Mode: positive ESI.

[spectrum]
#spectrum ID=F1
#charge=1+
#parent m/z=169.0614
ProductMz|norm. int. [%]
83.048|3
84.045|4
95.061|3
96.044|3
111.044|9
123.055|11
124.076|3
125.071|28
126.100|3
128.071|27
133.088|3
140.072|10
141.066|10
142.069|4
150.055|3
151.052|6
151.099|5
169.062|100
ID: Peaks explained: 141.066 C6H9N2O2+, 125.071 C6H9N2O+, 123.055 C6H7N2O+. C7H9N2O3+; most likely C7H8N2O3 as [M+H]+. No structure assigned. Estimated probability 0.95. Retention time: 0.5 min.

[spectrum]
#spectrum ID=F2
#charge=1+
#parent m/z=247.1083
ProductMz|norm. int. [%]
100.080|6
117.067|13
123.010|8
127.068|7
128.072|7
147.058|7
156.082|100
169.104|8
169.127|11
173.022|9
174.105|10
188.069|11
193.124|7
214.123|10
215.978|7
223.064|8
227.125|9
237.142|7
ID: Assigned ions: 156.082 C11H10N+, 117.067 C4H9N2O2+. The ion is C13H15N2O3+. Estimated probability 0.99. Retention time: 2.0 min.

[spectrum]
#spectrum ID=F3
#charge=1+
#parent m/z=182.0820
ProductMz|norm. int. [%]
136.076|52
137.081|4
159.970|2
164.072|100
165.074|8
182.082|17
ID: Fragments: 164.072 C9H10NO2+, 136.076 C8H10NO+. The ion is C9H12NO3+. Estimated probability 1.00. Retention time: 2.3 min.

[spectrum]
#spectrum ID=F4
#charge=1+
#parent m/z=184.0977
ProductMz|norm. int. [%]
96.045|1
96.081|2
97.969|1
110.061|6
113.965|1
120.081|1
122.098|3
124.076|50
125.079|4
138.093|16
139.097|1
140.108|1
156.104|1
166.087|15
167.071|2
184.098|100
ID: Fragments: 166.087 C9H12NO2+, 138.093 C8H12NO+, 124.076 C7H10NO+. C9H14NO3+; most likely C9H13NO3 as [M+H]+. No structure assigned. Estimated probability 0.91. Retention time: 2.5 min.
Structure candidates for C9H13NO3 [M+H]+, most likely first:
- CC1(C)OC(=O)C2C(=O)NCCC21 (7%)
- O=C(O)CC12CCCN1C(=O)CC2 (in silico) (4%)
- none of these (89%)

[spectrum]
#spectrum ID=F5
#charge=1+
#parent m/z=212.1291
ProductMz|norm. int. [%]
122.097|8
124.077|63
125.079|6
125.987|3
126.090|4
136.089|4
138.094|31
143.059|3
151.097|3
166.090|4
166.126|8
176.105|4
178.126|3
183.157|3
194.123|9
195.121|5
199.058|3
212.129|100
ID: Assigned ions: 124.077 C7H10NO+, 122.097 C8H12N+. The ion is C11H18NO3+. Estimated probability 0.91. Retention time: 2.6 min.

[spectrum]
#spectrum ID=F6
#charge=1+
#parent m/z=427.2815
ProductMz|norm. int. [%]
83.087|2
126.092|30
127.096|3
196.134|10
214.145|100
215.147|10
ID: Main product ions: 214.145 C11H20NO3+, 196.134 C11H18NO2+, 126.092 C7H12NO+. The ion is C22H39N2O6+. Estimated probability 0.96. Retention time: 2.8 min.

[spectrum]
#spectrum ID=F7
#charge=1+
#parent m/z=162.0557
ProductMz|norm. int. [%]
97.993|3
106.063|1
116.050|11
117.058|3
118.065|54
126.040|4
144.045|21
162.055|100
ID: Fragments: 144.045 C9H6NO+, 118.065 C8H8N+. C9H8NO2+; most likely C9H7NO2 as [M+H]+. No structure assigned. Estimated probability 0.99. Retention time: 2.9 min.
Structure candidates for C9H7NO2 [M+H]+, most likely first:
- Indole-3-carboxylic acid, O=C(O)c1c[nH]c2ccccc12 (30%)
- 3aH-indole-6-carboxylic acid, O=C(O)C1=CC2=NC=CC2C=C1 (7%)
- 3aH-indole-5-carboxylic acid, O=C(O)C1=CC2C=CN=C2C=C1 (5%)
- none of these (58%)

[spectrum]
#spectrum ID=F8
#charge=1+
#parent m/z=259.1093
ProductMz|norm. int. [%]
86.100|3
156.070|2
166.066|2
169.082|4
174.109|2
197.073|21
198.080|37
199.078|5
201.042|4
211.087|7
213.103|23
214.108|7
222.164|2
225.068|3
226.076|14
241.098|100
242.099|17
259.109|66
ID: Main product ions: 241.098 C14H13N2O2+, 213.103 C13H13N2O+, 211.087 C13H11N2O+, 197.073 C12H9N2O+. C14H15N2O3+; most likely C14H14N2O3 as [M+H]+. No structure assigned. Estimated probability 0.88. Retention time: 3.0 min.
Structure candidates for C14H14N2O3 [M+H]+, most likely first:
- 1-(4-methoxy-9H-pyrido[3,4-b]indol-1-yl)ethane-1,2-diol, COc1cnc(C(O)CO)c2[nH]c3ccccc3c12 (13%)
- none of these (87%)

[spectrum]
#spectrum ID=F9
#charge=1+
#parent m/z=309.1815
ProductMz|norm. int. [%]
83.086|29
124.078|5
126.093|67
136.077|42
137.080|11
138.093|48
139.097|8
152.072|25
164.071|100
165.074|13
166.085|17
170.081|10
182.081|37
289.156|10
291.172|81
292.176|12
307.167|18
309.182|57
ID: Main product ions: 291.172 C16H23N2O3+, 164.071 C9H10NO2+, 126.093 C7H12NO+. The ion is C16H25N2O4+. Estimated probability 0.94. Retention time: 3.0 min.

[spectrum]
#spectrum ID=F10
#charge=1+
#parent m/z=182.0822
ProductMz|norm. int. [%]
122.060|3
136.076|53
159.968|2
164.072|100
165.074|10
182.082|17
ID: Fragment formulas: 164.072 C9H10NO2+, 136.076 C8H10NO+. The ion is C9H12NO3+. Estimated probability 1.00. Retention time: 3.0 min.

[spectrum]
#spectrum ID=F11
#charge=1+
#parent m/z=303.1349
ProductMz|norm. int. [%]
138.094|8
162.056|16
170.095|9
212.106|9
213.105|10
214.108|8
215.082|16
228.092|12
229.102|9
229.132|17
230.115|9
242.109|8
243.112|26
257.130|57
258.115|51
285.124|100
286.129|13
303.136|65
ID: Assigned ions: 285.124 C16H17N2O3+, 258.115 C15H16NO3+, 257.130 C15H17N2O2+, 162.056 C9H8NO2+. The ion is C16H19N2O4+. Estimated probability 0.95. Retention time: 3.1 min.

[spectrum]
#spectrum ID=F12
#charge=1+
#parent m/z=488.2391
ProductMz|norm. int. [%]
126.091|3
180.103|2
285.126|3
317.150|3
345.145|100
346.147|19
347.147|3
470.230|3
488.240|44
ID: The ion is C25H34N3O7+. Estimated probability 0.96. Retention time: 3.6 min.

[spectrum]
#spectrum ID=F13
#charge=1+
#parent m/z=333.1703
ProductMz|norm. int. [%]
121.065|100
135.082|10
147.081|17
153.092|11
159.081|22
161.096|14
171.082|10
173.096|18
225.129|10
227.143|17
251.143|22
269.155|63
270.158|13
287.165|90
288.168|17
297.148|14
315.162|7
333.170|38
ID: Fragments: 287.165 C18H23O3+, 269.155 C18H21O2+, 251.143 C18H19O+, 173.096 C12H13O+, 159.081 C11H11O+, 121.065 C8H9O+. The ion is C19H25O5+. Estimated probability 1.00. Retention time: 3.6 min.

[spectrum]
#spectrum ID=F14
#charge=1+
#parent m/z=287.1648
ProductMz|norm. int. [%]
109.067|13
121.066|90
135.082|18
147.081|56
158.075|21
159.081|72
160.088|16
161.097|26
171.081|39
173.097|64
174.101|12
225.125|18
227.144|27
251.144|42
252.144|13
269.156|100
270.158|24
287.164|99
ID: Assigned ions: 269.156 C18H21O2+, 173.097 C12H13O+, 159.081 C11H11O+, 121.066 C8H9O+. The ion is C18H23O3+. Estimated probability 1.00. May be an in-source fragment of F13. Retention time: 3.6 min.

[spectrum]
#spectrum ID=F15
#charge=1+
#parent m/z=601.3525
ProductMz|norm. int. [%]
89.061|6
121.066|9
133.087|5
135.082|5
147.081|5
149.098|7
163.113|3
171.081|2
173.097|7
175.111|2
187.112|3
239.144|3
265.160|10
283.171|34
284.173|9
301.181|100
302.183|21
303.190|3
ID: Assigned ions: 301.181 C19H25O3+, 283.171 C19H23O2+, 265.160 C19H21O+. The ion is C38H49O6+. Estimated probability 0.94. Retention time: 3.7 min.

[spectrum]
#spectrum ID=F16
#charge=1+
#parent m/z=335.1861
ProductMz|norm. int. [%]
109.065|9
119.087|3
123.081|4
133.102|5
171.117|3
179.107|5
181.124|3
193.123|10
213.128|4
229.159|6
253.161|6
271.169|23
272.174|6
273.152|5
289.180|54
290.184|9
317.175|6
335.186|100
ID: Assigned ions: 289.180 C18H25O3+, 271.169 C18H23O2+, 253.161 C18H21O+, 193.123 C12H17O2+, 179.107 C11H15O2+, 109.065 C7H9O+. The ion is C19H27O5+. Estimated probability 1.00. Retention time: 3.8 min.

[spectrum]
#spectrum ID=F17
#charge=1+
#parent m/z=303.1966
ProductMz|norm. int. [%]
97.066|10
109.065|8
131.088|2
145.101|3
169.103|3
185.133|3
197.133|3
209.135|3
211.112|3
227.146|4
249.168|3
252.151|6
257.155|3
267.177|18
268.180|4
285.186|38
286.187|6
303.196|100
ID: Main product ions: 285.186 C19H25O2+, 267.177 C19H23O+. C19H27O3+; most likely C19H26O3 as [M+H]+. No structure assigned. Estimated probability 0.97. Retention time: 3.8 min.
Structure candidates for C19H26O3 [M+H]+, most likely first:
- 4-Androsten-11beta-ol-3,17-dione, CC12CC(O)C3C(CCC4=CC(=O)CCC43C)C1CCC2=O (31%)
- 9alpha-hydroxy-androst-4-ene-3,17-dione, CC12CCC3(O)C(CCC4=CC(=O)CCC43C)C1CCC2=O (15%)
- 12beta-hydroxyandrost-4-ene-3,17-dione, CC12CCC(=O)C=C1CCC1C2CC(O)C2(C)C(=O)CCC12 (13%)
- CC12CCC3C4(C)CCC(=O)C=C4CCC3(O)C1CCC2=O (10%)
- none of these (31%)

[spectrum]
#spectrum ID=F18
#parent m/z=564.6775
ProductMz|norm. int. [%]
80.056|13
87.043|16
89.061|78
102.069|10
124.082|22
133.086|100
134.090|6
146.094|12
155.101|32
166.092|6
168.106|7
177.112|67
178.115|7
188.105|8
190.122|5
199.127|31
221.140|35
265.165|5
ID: No confident match or formula. Retention time: 3.9 min.

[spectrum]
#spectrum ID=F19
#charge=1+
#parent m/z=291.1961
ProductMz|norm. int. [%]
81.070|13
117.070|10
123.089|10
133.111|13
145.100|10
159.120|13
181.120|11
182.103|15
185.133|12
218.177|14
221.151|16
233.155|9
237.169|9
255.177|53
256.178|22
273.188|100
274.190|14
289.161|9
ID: Assigned ions: 273.188 C18H25O2+, 255.177 C18H23O+, 233.155 C15H21O2+, 185.133 C14H17+, 117.070 C9H9+, 81.070 C6H9+. The ion is C18H27O3+. Estimated probability 0.99. Retention time: 4.0 min.
Structure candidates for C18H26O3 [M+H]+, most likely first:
- CC12C(O)CCC1C1CCC3=CC(=O)CCC3C1CC2O (5%)
- CC12CCC3C4CCC(=O)C=C4C(O)CC3C1CCC2O (4%)
- CC12CC(O)C3C4CCC(=O)C=C4CCC3C1CCC2O (3%)
- none of these (88%)

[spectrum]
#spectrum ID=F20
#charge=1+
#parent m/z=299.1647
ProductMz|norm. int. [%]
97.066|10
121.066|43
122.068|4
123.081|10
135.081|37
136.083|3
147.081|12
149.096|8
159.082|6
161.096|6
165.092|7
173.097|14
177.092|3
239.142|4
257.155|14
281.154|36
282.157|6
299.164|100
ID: Main product ions: 257.155 C17H21O2+, 173.097 C12H13O+, 147.081 C10H11O+, 135.081 C9H11O+, 121.066 C8H9O+, 97.066 C6H9O+. The ion is C19H23O3+. Estimated probability 1.00. Retention time: 4.2 min.

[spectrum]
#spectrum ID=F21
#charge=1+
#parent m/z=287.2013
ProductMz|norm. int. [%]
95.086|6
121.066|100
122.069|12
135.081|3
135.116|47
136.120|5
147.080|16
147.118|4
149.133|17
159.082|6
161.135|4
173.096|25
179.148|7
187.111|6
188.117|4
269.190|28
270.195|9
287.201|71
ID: Fragment formulas: 269.190 C19H25O+, 121.066 C8H9O+. C19H27O2+; most likely C19H26O2 as [M+H]+. No structure assigned. Estimated probability 0.98. Retention time: 4.3 min.
Structure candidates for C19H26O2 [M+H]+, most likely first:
- Boldenone, CC12C=CC(=O)C=C1CCC1C2CCC2(C)C(O)CCC12 (12%)
- CC12CCCC1C1CCC3=CC(=O)C=CC3(CO)C1CC2 (6%)
- CC12CCC3C(CCC4=CC(=O)C=CC43C)C1CC(O)C2 (4%)
- CC12C=CC(=O)C=C1CCC1C3CCCC3(CO)CCC12 (4%)
- none of these (74%)

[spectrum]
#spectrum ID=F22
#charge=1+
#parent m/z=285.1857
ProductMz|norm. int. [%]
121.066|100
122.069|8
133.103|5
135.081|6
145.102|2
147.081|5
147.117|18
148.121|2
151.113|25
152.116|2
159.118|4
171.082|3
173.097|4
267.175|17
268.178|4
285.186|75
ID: Peaks explained: 151.113 C10H15O+, 147.117 C11H15+, 121.066 C8H9O+. Putatively Androsta-1,4-Dien-3,17-Dione (C19H24O2, [M+H]+): CC12C=CC(=O)C=C1CCC1C2CCC2(C)C(=O)CCC12. Retention time: 4.5 min.

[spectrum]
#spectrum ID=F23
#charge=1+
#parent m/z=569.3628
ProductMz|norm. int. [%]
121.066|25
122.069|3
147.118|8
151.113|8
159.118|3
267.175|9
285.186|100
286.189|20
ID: Fragments: 285.186 C19H25O2+, 121.066 C8H9O+. The ion is C38H49O4+. Estimated probability 0.97. Retention time: 4.5 min.

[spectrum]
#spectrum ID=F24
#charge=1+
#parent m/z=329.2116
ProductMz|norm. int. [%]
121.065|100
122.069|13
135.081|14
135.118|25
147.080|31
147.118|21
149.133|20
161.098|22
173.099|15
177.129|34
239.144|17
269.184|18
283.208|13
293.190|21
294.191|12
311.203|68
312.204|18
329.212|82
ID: Peaks explained: 311.203 C21H27O2+, 121.065 C8H9O+. The ion is C21H29O3+. Estimated probability 1.00. Retention time: 4.5 min.

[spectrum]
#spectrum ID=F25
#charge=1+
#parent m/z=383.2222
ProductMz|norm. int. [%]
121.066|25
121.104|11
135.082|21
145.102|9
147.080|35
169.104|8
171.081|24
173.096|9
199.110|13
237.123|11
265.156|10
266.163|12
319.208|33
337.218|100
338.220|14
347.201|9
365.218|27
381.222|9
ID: Fragments: 337.218 C23H29O2+, 319.208 C23H27O+, 121.066 C8H9O+. The ion is C24H31O4+. Likely class: Steroids and steroid derivatives. Estimated probability 0.98. Retention time: 4.5 min.
Structure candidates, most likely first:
- CC(C=CC(=O)O)C1CCC2C3C(O)CC4=CC(=O)C=CC4(C)C3CC(O)C12C as [M+H-H2O]+ (10%)
- CC(C=CC(=O)O)C1CCC2C3CCC4=CC(=O)C=CC4(C)C3CC(=O)C12C as [M+H]+ (in silico) (9%)
- none of these (81%)

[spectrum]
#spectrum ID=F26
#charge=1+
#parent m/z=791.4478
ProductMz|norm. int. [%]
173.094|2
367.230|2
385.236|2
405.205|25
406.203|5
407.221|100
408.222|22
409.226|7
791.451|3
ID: Fragments: 407.221 C24H32NaO4+, 405.205 C24H30NaO4+. The ion is C48H64NaO8+. Estimated probability 0.96. Retention time: 4.6 min.

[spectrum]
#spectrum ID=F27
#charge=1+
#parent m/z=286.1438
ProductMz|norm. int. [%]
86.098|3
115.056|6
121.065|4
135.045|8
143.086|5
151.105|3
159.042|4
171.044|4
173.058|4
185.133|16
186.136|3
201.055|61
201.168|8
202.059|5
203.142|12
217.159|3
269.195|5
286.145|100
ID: The ion is C17H20NO3+. Estimated probability 1.00. Retention time: 5.0 min.

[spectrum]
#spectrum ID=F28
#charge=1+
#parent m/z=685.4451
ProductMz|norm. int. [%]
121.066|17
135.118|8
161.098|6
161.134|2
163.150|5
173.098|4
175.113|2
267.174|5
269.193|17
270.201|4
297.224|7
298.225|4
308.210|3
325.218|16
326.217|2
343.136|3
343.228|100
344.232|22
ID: Main product ions: 343.228 C22H31O3+, 269.193 C19H25O+. The ion is C44H61O6+. Estimated probability 0.93. Retention time: 5.0 min.

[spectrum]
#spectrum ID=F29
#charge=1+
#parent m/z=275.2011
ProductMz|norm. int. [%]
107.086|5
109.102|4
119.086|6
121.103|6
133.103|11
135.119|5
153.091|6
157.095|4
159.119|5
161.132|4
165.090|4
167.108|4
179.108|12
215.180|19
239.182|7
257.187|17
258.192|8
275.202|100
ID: Fragment formulas: 239.182 C18H23+, 215.180 C16H23+, 179.108 C11H15O2+, 133.103 C10H13+. The ion is C18H27O2+. Estimated probability 1.00. Retention time: 5.3 min.

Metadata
Organism: Homo sapiens
Mass spectrometer: maXis impact HD
Extract: 90% ethanol-water
Method: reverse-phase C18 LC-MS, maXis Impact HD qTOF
Material: stool (fecal swab)
Data set: American Gut Phase 1 - Metabolomics
Repository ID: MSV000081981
